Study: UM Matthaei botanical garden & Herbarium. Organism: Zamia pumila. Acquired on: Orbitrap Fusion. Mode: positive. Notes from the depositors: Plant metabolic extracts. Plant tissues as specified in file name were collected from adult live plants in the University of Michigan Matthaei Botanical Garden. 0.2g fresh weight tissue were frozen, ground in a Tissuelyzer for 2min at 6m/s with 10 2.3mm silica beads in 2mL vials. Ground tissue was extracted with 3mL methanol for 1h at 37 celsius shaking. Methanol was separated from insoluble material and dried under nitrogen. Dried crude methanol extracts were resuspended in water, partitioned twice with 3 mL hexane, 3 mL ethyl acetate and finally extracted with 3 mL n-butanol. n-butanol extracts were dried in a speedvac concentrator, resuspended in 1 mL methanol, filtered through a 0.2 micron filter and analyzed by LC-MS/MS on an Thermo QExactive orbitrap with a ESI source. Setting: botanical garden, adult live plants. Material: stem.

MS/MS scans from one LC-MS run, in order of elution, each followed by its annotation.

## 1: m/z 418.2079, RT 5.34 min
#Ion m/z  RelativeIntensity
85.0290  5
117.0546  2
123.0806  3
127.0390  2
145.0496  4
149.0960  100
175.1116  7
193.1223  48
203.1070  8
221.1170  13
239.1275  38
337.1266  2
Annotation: Peaks explained: 239.1275 C13H19O4+, 193.1223 C12H17O2+, 149.0960 C10H13O+. Ion C19H32NO9+, likely [M+NH4]+ of C19H28O9; structure open.

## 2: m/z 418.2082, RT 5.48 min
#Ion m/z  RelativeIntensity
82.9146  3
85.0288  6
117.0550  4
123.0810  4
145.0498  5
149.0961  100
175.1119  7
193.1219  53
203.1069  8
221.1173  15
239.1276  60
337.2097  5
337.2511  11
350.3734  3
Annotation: Ion C19H32NO9+, likely [M+NH4]+ of C19H28O9; structure open.

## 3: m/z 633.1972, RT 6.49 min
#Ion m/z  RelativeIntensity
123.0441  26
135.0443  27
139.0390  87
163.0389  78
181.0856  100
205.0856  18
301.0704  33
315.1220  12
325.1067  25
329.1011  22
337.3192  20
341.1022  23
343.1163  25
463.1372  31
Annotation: Ion C34H33O12+, likely [M+H]+ of C34H32O12; structure open.
